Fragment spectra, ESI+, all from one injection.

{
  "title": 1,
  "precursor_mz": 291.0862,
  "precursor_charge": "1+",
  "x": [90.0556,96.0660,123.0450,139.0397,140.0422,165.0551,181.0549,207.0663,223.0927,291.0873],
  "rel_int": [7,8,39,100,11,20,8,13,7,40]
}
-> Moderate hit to epicatechin, Oc1cc(O)c2c(c1)OC(c1ccc(O)c(O)c1)C(O)C2; C15H14O6 as [M+H]+. The formula is firmer than the structure. Could also be 3`,4,4`,5,7-Pentahydroxyflavan (Oc1cc(O)c2c(c1)OC(c1ccc(O)c(O)c1)CC2O). (Phenylpropanoids and polyketides > Flavonoids). RT 2.0 min.
Peak assignments: 123.0450 C7H7O2+; 139.0397 C7H7O3+; 165.0551 C9H9O3+; 207.0663 C11H11O4+ (loss of C4H4O2); 291.0873 C15H15O6+ (precursor)

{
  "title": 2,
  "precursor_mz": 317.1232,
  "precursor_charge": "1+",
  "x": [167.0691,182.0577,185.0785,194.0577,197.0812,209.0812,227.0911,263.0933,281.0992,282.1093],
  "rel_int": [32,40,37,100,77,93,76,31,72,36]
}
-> C14H21O8+; most likely C14H20O8 as [M+H]+. No structure assigned. Confidence 0.94. RT 2.3 min.
Peak assignments: 167.0691 C9H11O3+; 197.0812 C10H13O4+; 209.0812 C11H13O4+; 227.0911 C11H15O5+ (loss of C3H6O3); 263.0933 C14H15O5+ (loss of 3 H2O); 281.0992 C14H17O6+ (loss of 2 H2O)

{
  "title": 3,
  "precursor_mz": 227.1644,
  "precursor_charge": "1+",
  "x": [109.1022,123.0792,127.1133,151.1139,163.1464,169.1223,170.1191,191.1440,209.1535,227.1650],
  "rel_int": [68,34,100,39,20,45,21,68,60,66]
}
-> Ion formula C13H23O3+; adduct and structure open. Confidence 0.99. RT 2.9 min.
Peak assignments: 109.1022 C8H13+; 123.0792 C8H11O+; 127.1133 C8H15O+; 163.1464 C12H19+ (loss of CH2O2 + H2O); 169.1223 C10H17O2+ (loss of C3H6O); 191.1440 C13H19O+ (loss of 2 H2O); 209.1535 C13H21O2+ (loss of H2O); 227.1650 C13H23O3+ (precursor)

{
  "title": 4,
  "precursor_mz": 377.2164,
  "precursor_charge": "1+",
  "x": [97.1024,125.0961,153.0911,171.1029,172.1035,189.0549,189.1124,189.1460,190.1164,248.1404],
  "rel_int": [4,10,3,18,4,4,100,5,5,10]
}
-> Ion formula C18H33O8+; adduct and structure open. Class: Fatty Acyls. Confidence 1.00. RT 3.1 min.
Peak assignments: 97.1024 C7H13+; 125.0961 C8H13O+; 171.1029 C9H15O3+; 189.1124 C9H17O4+

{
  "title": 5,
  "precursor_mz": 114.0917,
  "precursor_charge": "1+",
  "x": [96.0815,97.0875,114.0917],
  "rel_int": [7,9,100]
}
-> C6H12NO+; most likely C6H11NO as [M+H]+. No structure assigned. Confidence 0.95. RT 3.4 min.
Peak assignments: 96.0815 C6H10N+ (loss of H2O); 114.0917 C6H12NO+ (precursor)

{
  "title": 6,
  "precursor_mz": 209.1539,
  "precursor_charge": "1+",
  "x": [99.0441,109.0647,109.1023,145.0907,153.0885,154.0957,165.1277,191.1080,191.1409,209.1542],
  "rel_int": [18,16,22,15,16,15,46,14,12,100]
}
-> Ion formula C13H21O2+; adduct and structure open. Confidence 0.98. RT 3.5 min.
Ranked candidates: 30% CC(=O)C=CC12OC1(C)CCCC2(C)C as [M+H]+; 4% CC1=C(C=CC(C)O)C(C)(C)CC(O)C1O as [M+H-H2O]+; 66% other
Peak assignments: 99.0441 C5H7O2+; 109.0647 C7H9O+; 109.1023 C8H13+; 165.1277 C11H17O+ (loss of C2H4O); 191.1409 C13H19O+ (loss of H2O); 209.1542 C13H21O2+ (precursor)

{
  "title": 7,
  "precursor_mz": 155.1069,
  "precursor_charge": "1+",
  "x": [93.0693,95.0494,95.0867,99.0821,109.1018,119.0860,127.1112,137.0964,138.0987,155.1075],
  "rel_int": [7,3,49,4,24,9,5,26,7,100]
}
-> Ion formula C9H15O2+; adduct and structure open. Confidence 1.00. RT 3.6 min.
Peak assignments: 93.0693 C7H9+ (loss of C2H6O2); 95.0494 C6H7O+ (loss of C3H8O); 95.0867 C7H11+ (loss of C2H4O2); 99.0821 C6H11O+ (loss of C3H4O); 109.1018 C8H13+ (loss of CH2O2); 119.0860 C9H11+ (loss of 2 H2O); 127.1112 C8H15O+ (loss of CO); 137.0964 C9H13O+ (loss of H2O); 155.1075 C9H15O2+ (precursor)

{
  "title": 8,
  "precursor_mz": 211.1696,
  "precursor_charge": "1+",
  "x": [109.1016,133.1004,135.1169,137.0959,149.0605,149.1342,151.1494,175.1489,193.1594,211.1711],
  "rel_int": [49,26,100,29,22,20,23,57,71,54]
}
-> Ion formula C13H23O2+; adduct and structure open. Confidence 1.00. RT 3.6 min.
Peak assignments: 109.1016 C8H13+; 133.1004 C10H13+ (loss of C3H10O2); 135.1169 C10H15+ (loss of C3H8O2); 137.0959 C9H13O+ (loss of C4H10O); 149.1342 C11H17+ (loss of C2H6O2); 151.1494 C11H19+ (loss of C2H4O2); 175.1489 C13H19+ (loss of 2 H2O); 193.1594 C13H21O+ (loss of H2O); 211.1711 C13H23O2+ (precursor)

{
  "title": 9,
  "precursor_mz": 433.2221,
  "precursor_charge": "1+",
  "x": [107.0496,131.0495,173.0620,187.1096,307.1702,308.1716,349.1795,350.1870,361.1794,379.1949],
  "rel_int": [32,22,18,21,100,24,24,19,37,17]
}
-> C24H33O7+; most likely C24H32O7 as [M+H]+. No structure assigned. Confidence 0.95. RT 3.6 min.
Peak assignments: 107.0496 C7H7O+; 131.0495 C9H7O+; 187.1096 C13H15O+; 307.1702 C21H23O2+; 349.1795 C23H25O3+ (loss of CH8O4); 361.1794 C24H25O3+ (loss of H8O4); 379.1949 C24H27O4+ (loss of 3 H2O)

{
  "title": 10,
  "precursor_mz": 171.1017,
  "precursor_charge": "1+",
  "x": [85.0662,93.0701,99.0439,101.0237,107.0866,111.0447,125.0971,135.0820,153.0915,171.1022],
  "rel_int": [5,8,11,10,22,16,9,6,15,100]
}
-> Ion formula C9H15O3+; adduct and structure open. Confidence 0.99. RT 4.1 min.
Peak assignments: 85.0662 C5H9O+ (loss of C4H6O2); 93.0701 C7H9+ (loss of C2H6O3); 99.0439 C5H7O2+ (loss of C4H8O); 101.0237 C4H5O3+ (loss of C5H10); 107.0866 C8H11+ (loss of CH2O2 + H2O); 111.0447 C6H7O2+ (loss of C3H8O); 125.0971 C8H13O+ (loss of CH2O2); 135.0820 C9H11O+ (loss of 2 H2O); 153.0915 C9H13O2+ (loss of H2O); 171.1022 C9H15O3+ (precursor)

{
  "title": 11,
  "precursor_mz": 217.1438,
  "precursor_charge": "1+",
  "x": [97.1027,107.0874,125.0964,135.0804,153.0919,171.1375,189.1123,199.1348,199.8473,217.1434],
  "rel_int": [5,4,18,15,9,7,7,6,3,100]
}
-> Ion formula C11H21O4+; adduct and structure open. Confidence 0.98. RT 4.3 min.
Peak assignments: 97.1027 C7H13+; 107.0874 C8H11+; 125.0964 C8H13O+ (loss of C3H8O3); 135.0804 C9H11O+ (loss of C2H10O3); 153.0919 C9H13O2+ (loss of C2H8O2); 171.1375 C10H19O2+ (loss of CH2O2); 189.1123 C9H17O4+ (loss of C2H4); 199.1348 C11H19O3+ (loss of H2O); 217.1434 C11H21O4+ (precursor)

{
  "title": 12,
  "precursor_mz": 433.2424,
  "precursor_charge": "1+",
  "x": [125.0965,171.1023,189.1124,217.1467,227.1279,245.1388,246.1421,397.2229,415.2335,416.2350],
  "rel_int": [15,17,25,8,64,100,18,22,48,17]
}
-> Ion formula probably C21H37O9+. RT 4.3 min.
Peak assignments: 125.0965 C8H13O+; 171.1023 C9H15O3+; 189.1124 C9H17O4+; 227.1279 C12H19O4+; 245.1388 C12H21O5+; 397.2229 C21H33O7+ (loss of 2 H2O); 415.2335 C21H35O8+ (loss of H2O)

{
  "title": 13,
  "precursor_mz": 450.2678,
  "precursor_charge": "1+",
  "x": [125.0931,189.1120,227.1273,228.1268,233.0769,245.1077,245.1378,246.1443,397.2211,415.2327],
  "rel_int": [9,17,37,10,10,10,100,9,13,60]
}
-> Ion formula probably C21H40NO9+. RT 4.3 min.
Peak assignments: 189.1120 C9H17O4+; 227.1273 C12H19O4+; 245.1378 C12H21O5+; 397.2211 C21H33O7+ (loss of 2 H2O + NH3); 415.2327 C21H35O8+ (loss of H2O + NH3)

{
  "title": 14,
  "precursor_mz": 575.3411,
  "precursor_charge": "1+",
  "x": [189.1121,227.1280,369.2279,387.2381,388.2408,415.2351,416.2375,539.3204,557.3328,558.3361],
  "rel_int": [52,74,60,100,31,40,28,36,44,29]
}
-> C29H51O11+; most likely C29H50O11 as [M+H]+. No structure assigned. Class: Glycerolipids. Confidence 0.92. RT 5.2 min.
Peak assignments: 189.1121 C9H17O4+; 227.1280 C12H19O4+; 369.2279 C20H33O6+; 387.2381 C20H35O7+; 415.2351 C21H35O8+; 539.3204 C29H47O9+ (loss of 2 H2O); 557.3328 C29H49O10+ (loss of H2O)

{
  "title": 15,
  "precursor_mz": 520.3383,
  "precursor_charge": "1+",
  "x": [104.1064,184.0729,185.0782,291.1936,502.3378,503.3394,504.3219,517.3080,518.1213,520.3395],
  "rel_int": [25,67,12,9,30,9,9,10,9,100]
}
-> Lipid: LPC 18:2 (C26H50NO7P, [M+H]+). RT 5.7 min.
Peak assignments: 104.1064 C5H14NO+; 184.0729 C5H15NO4P+; 520.3395 C26H51NO7P+ (precursor)

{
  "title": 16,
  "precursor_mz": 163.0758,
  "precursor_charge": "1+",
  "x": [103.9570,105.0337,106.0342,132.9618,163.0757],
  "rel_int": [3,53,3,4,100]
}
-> Ion formula C10H11O2+; adduct and structure open. May be an in-source fragment. Confidence 0.95. RT 6.1 min.
Peak assignments: 105.0337 C7H5O+ (loss of C3H6O); 163.0757 C10H11O2+ (precursor)

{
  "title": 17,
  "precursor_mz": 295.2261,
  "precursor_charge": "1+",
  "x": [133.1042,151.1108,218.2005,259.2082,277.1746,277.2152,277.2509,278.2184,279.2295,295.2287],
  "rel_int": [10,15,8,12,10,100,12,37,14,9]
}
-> Ion formula C18H31O3+; adduct and structure open. Confidence 0.98. RT 6.1 min.
Peak assignments: 151.1108 C10H15O+; 259.2082 C18H27O+ (loss of 2 H2O); 277.2152 C18H29O2+ (loss of H2O); 295.2287 C18H31O3+ (precursor)

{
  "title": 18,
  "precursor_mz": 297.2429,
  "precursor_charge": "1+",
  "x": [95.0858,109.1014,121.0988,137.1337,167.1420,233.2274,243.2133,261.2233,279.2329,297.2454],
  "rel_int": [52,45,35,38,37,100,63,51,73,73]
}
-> Ion formula C18H33O3+; adduct and structure open. Confidence 0.96. RT 6.5 min.
Peak assignments: 95.0858 C7H11+; 109.1014 C8H13+; 137.1337 C10H17+; 167.1420 C11H19O+; 233.2274 C17H29+ (loss of CH2O2 + H2O); 243.2133 C18H27+ (loss of 3 H2O); 261.2233 C18H29O+ (loss of 2 H2O); 279.2329 C18H31O2+ (loss of H2O); 297.2454 C18H33O3+ (precursor)

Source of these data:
Acquired on: maXis
Sample: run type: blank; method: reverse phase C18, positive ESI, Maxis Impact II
Project: Lululemon clothes study
Keywords: clothes, beauty
Accession: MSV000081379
